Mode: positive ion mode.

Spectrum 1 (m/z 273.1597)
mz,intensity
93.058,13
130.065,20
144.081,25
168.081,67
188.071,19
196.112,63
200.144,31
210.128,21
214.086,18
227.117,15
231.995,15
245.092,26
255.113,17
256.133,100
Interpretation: Ion C16H21N2O2+, likely [M+H]+ of C16H20N2O2; structure open. Estimated probability 0.88. RT 129 s.
Annotated peaks: 93.058 C6H7N+• | 130.065 C9H8N+ | 144.081 C10H10N+ | 168.081 C12H10N+ | 188.071 C11H10NO2+ (C5H11N lost) | 196.112 C14H14N+ (C2H7NO2 lost) | 200.144 C14H18N+ (C2H3NO2 lost) | 210.128 C15H16N+ (CH5NO2 lost) | 214.086 C13H12NO2+ (C3H9N lost) | 227.117 C14H15N2O+ (C2H6O lost) | 256.133 C16H18NO2+ (NH3 lost)

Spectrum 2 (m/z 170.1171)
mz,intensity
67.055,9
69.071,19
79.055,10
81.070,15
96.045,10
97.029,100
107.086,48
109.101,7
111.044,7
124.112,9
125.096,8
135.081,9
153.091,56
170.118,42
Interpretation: Composition C9H16NO2+; not identified further. Estimated probability 0.98. RT 130 s.
Annotated peaks: 67.055 C5H7+ | 69.071 C5H9+ | 79.055 C6H7+ (C3H9NO2 lost) | 81.070 C6H9+ (C3H7NO2 lost) | 96.045 C5H6NO+ (C4H10O lost) | 97.029 C5H5O2+ (C4H11N lost) | 107.086 C8H11+ (CH5NO2 lost) | 109.101 C8H13+ (CH3NO2 lost) | 111.044 C6H7O2+ (C3H9N lost) | 124.112 C8H14N+ (CH2O2 lost) | 125.096 C8H13O+ (CH3NO lost) | 135.081 C9H11O+ (H2O + NH3 lost) | 153.091 C9H13O2+ (NH3 lost) | 170.118 C9H16NO2+ precursor

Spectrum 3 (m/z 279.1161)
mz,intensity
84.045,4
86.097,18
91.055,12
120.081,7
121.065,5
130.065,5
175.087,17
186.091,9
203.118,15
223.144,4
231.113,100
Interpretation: Ion C14H19N2O2S+, likely [M+H]+ of C14H18N2O2S; structure open. Class: Carboxylic acids and derivatives. Estimated probability 0.98. RT 133 s.
Annotated peaks: 84.045 C4H6NO+ | 86.097 C5H12N+ | 91.055 C7H7+ | 120.081 C8H10N+ | 121.065 C8H9O+ | 130.065 C9H8N+ | 175.087 C10H11N2O+ | 186.091 C12H12NO+ (C2H7NOS lost) | 203.118 C12H15N2O+ (C2H4OS lost) | 231.113 C13H15N2O2+ (CH4S lost)
Ranked candidates for C14H18N2O2S [M+H]+: 3-benzyl-6-(2-methylsulfanylethyl)piperazine-2,5-dione, CSCCC1NC(=O)C(Cc2ccccc2)NC1=O (in silico) (0.21) | none of these (0.79)

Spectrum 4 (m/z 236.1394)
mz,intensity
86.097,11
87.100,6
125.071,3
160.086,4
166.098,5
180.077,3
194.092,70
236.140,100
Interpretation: Composition C12H18N3O2+; not identified further. Estimated probability 0.95. RT 133 s.
Annotated peaks: 86.097 C5H12N+ | 125.071 C6H9N2O+ | 160.086 C9H10N3+ (C3H8O2 lost) | 166.098 C8H12N3O+ (C4H6O lost) | 180.077 C8H10N3O2+ (C4H8 lost) | 194.092 C9H12N3O2+ (C3H6 lost) | 236.140 C12H18N3O2+ precursor

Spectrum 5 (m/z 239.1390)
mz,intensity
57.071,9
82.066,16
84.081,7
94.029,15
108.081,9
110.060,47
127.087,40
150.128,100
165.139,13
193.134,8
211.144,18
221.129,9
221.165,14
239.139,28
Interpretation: Composition C12H19N2O3+; not identified further. Estimated probability 0.99. RT 133 s.
Annotated peaks: 57.071 C4H9+ | 82.066 C5H8N+ | 84.081 C5H10N+ | 94.029 C5H4NO+ | 108.081 C7H10N+ | 110.060 C6H8NO+ | 127.087 C6H11N2O+ | 150.128 C10H16N+ (C2H3NO3 lost) | 165.139 C10H17N2+ (C2H2O3 lost) | 193.134 C11H17N2O+ (CH2O2 lost) | 211.144 C11H19N2O2+ (CO lost) | 221.129 C12H17N2O2+ (H2O lost) | 239.139 C12H19N2O3+ precursor

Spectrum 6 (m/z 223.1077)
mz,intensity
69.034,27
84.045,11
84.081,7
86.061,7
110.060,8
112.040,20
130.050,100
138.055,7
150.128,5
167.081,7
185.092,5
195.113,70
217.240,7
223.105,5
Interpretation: Ion formula probably C11H15N2O3+. Estimated probability 0.72. RT 133 s.
Annotated peaks: 69.034 C4H5O+ | 84.045 C4H6NO+ | 84.081 C5H10N+ | 86.061 C4H8NO+ | 110.060 C6H8NO+ | 112.040 C5H6NO2+ | 130.050 C5H8NO3+ (C6H7N lost) | 138.055 C7H8NO2+ (C4H7NO lost) | 167.081 C8H11N2O2+ (C3H4O lost) | 185.092 C8H13N2O3+ (C3H2 lost) | 195.113 C10H15N2O2+ (CO lost)

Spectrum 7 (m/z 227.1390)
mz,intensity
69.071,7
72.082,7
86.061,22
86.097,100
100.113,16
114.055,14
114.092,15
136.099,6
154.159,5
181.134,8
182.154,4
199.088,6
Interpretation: Ion C11H19N2O3+, likely [M+H]+ of C11H18N2O3; structure open. Class: Carboxylic acids and derivatives. Estimated probability 0.82. RT 134 s.
Annotated peaks: 69.071 C5H9+ | 72.082 C4H10N+ | 86.061 C4H8NO+ | 86.097 C5H12N+ | 100.113 C6H14N+ | 114.055 C5H8NO2+ | 114.092 C6H12NO+ | 181.134 C10H17N2O+ (CH2O2 lost)
Ranked candidates for C11H18N2O3 [M+H]+: cyclo(L-Leu-L-4-Hyp), CC(C)CC1NC(=O)C2CC(O)CN2C1=O (0.15) | CC(C)CC1NC(=O)C2C(O)CCN2C1=O (0.11) | CCC(C)C1NC(=O)C2CC(O)CN2C1=O (0.06) | CCC(C)C1NC(=O)C2C(O)CCN2C1=O (0.04) | CC(C)CC1N=C(O)C2CCC(O)N2C1=O (0.03) | none of these (0.61)

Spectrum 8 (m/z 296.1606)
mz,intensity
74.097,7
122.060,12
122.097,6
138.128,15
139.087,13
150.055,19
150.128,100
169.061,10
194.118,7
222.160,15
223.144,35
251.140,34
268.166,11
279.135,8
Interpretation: Ion formula probably C14H22N3O4+. Estimated probability 0.74. RT 136 s.
Annotated peaks: 74.097 C4H12N+ | 122.060 C7H8NO+ | 122.097 C8H12N+ | 138.128 C9H16N+ | 139.087 C7H11N2O+ | 150.055 C8H8NO2+ | 150.128 C10H16N+ | 169.061 C7H9N2O3+ | 194.118 C11H16NO2+ | 222.160 C12H20N3O+ (C2H2O3 lost) | 223.144 C12H19N2O2+ (C2H3NO2 lost) | 251.140 C13H19N2O3+ (CH3NO lost) | 268.166 C13H22N3O3+ (CO lost) | 279.135 C14H19N2O4+ (NH3 lost)

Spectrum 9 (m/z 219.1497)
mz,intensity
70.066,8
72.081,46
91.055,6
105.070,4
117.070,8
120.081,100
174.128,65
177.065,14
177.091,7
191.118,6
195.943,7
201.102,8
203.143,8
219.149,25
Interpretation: Composition C13H19N2O+; not identified further. Estimated probability 1.00. RT 136 s.
Annotated peaks: 70.066 C4H8N+ | 72.081 C4H10N+ | 91.055 C7H7+ | 105.070 C8H9+ | 117.070 C9H9+ | 120.081 C8H10N+ (C5H9NO lost) | 174.128 C12H16N+ (CH3NO lost) | 191.118 C11H15N2O+ (C2H4 lost) | 219.149 C13H19N2O+ precursor
Ranked candidates: 3-benzyl-6,6-dimethylpiperazin-2-one, CC1(C)CNC(Cc2ccccc2)C(=O)N1 as [M+H]+ (0.14) | 2-[(2-hydroxy-2-phenylethyl)amino]-3-methylbutanamide, CC(C)C(NCC(O)c1ccccc1)C(N)=O as [M+H-H2O]+ (0.04) | none of these (0.82)

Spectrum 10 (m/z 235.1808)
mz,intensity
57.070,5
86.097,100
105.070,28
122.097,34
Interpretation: Ion C14H23N2O+, likely [M+H]+ of C14H22N2O; structure open. Class: Carboxylic acids and derivatives. Estimated probability 0.99. RT 137 s.
Annotated peaks: 57.070 C4H9+ | 86.097 C5H12N+ | 105.070 C8H9+ | 122.097 C8H12N+

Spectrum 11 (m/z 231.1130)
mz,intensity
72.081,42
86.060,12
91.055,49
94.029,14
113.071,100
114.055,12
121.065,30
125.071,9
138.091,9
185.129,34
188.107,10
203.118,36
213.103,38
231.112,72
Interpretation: Composition C13H15N2O2+; not identified further. Estimated probability 0.99. RT 138 s.
Annotated peaks: 72.081 C4H10N+ | 86.060 C4H8NO+ | 91.055 C7H7+ | 94.029 C5H4NO+ | 113.071 C5H9N2O+ | 114.055 C5H8NO2+ | 121.065 C8H9O+ | 125.071 C6H9N2O+ | 138.091 C8H12NO+ (C5H3NO lost) | 188.107 C12H14NO+ (HNCO lost) | 203.118 C12H15N2O+ (CO lost) | 213.103 C13H13N2O+ (H2O lost) | 231.112 C13H15N2O2+ precursor

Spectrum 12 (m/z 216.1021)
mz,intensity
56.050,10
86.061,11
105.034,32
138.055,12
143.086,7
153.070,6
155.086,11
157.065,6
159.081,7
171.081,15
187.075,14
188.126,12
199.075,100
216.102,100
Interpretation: Ion C13H14NO2+, likely [M+H]+ of C13H13NO2; structure open. Estimated probability 0.81. RT 138 s.
Annotated peaks: 56.050 C3H6N+ | 86.061 C4H8NO+ | 105.034 C7H5O+ | 138.055 C7H8NO2+ (C6H6 lost) | 143.086 C11H11+ (C2H3NO2 lost) | 153.070 C12H9+ (CH5NO2 lost) | 155.086 C12H11+ (CH3NO2 lost) | 157.065 C11H9O+ (C2H5NO lost) | 159.081 C11H11O+ (C2H3NO lost) | 171.081 C12H11O+ (CH3NO lost) | 187.075 C12H11O2+ (CH3N lost) | 199.075 C13H11O2+ (NH3 lost) | 216.102 C13H14NO2+ precursor

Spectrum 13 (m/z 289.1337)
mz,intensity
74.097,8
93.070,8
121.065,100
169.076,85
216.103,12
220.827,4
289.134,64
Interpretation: Composition C19H17N2O+; not identified further. Estimated probability 0.98. RT 139 s.
Annotated peaks: 93.070 C7H9+ | 121.065 C8H9O+ | 169.076 C11H9N2+ | 289.134 C19H17N2O+ precursor

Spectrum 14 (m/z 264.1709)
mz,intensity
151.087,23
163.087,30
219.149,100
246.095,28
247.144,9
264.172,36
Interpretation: Ion C14H22N3O2+, likely [M+H]+ of C14H21N3O2; structure open. Estimated probability 0.71. RT 139 s.
Annotated peaks: 151.087 C8H11N2O+ | 163.087 C9H11N2O+ | 219.149 C13H19N2O+ (CH3NO lost) | 247.144 C14H19N2O2+ (NH3 lost) | 264.172 C14H22N3O2+ precursor
Ranked candidates for C14H21N3O2 [M+H]+: CC(C)CC(C(N)=O)n1nc2c(cc1=O)CCCC2 (in silico) (0.11) | none of these (0.89)

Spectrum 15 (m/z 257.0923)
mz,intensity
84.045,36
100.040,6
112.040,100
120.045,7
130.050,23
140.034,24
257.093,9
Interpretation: Composition C14H13N2O3+; not identified further. Estimated probability 1.00. RT 139 s.
Annotated peaks: 84.045 C4H6NO+ | 100.040 C4H6NO2+ | 112.040 C5H6NO2+ | 120.045 C7H6NO+ | 130.050 C5H8NO3+ | 140.034 C6H6NO3+ | 257.093 C14H13N2O3+ precursor

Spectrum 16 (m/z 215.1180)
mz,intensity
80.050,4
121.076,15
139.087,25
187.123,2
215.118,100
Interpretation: Composition C13H15N2O+; not identified further. Possibly formed in the source. Estimated probability 1.00. RT 140 s.
Annotated peaks: 80.050 C5H6N+ | 121.076 C7H9N2+ (C6H6O lost) | 139.087 C7H11N2O+ (C6H4 lost) | 187.123 C12H15N2+ (CO lost) | 215.118 C13H15N2O+ precursor

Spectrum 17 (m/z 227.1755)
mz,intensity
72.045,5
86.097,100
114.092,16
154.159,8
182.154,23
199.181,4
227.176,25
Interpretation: Composition C12H23N2O2+; not identified further. Class: Carboxylic acids and derivatives. Estimated probability 1.00. RT 140 s.
Annotated peaks: 72.045 C3H6NO+ | 86.097 C5H12N+ | 114.092 C6H12NO+ | 154.159 C10H20N+ (C2H3NO2 lost) | 182.154 C11H20NO+ (CH3NO lost) | 199.181 C11H23N2O+ (CO lost) | 227.176 C12H23N2O2+ precursor

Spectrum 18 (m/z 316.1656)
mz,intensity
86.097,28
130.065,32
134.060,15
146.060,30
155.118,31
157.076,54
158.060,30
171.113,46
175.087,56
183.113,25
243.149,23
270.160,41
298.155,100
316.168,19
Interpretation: [M+H]+ of C17H21N3O3; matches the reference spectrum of CC(C)CC1NC(=O)C2CC3(O)c4ccccc4NC3N2C1=O. No standard was run, so an isomer is possible. RT 140 s.
Annotated peaks: 86.097 C5H12N+ | 130.065 C9H8N+ | 134.060 C8H8NO+ | 146.060 C9H8NO+ | 155.118 C8H15N2O+ | 157.076 C10H9N2+ | 158.060 C10H8NO+ | 171.113 C8H15N2O2+ | 175.087 C10H11N2O+ | 183.113 C9H15N2O2+ | 243.149 C15H19N2O+ (C2H3NO2 lost) | 270.160 C16H20N3O+ (CH2O2 lost) | 298.155 C17H20N3O2+ (H2O lost) | 316.168 C17H22N3O3+ precursor

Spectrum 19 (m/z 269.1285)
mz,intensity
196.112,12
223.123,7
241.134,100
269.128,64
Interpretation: Ion C16H17N2O2+, likely [M+H]+ of C16H16N2O2; structure open. Estimated probability 0.96. RT 141 s.
Annotated peaks: 196.112 C14H14N+ (C2H3NO2 lost) | 223.123 C15H15N2+ (CH2O2 lost) | 241.134 C15H17N2O+ (CO lost) | 269.128 C16H17N2O2+ precursor
Ranked candidates for C16H16N2O2 [M+H]+: 1-butyl-9H-pyrido[3,4-b]indole-3-carboxylic acid, CCCCc1nc(C(=O)O)cc2c1[nH]c1ccccc12 (0.35) | CC(C)Cc1nc(C(=O)O)cc2c1[nH]c1ccccc12 (in silico) (0.12) | none of these (0.53)

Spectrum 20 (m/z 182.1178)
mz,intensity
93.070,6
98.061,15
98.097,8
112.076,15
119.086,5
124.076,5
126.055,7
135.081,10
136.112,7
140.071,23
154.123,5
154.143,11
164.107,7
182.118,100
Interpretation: Composition C10H16NO2+; not identified further. Estimated probability 0.99. RT 141 s.
Annotated peaks: 93.070 C7H9+ (C3H7NO2 lost) | 98.061 C5H8NO+ (C5H8O lost) | 98.097 C6H12N+ (C4H4O2 lost) | 112.076 C6H10NO+ (C4H6O lost) | 119.086 C9H11+ (CH5NO2 lost) | 124.076 C7H10NO+ (C3H6O lost) | 126.055 C6H8NO2+ (C4H8 lost) | 135.081 C9H11O+ (CH5NO lost) | 136.112 C9H14N+ (CH2O2 lost) | 140.071 C7H10NO2+ (C3H6 lost) | 154.123 C9H16NO+ (CO lost) | 164.107 C10H14NO+ (H2O lost) | 182.118 C10H16NO2+ precursor

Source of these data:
Organism or sample type: Bacillus subtilis
Study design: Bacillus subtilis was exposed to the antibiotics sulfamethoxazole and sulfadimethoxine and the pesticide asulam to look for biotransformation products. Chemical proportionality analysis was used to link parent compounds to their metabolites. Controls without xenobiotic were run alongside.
Treatment: sulfamethoxazole
Project: ChemProp2-Xenobiotic Metabolism
MassIVE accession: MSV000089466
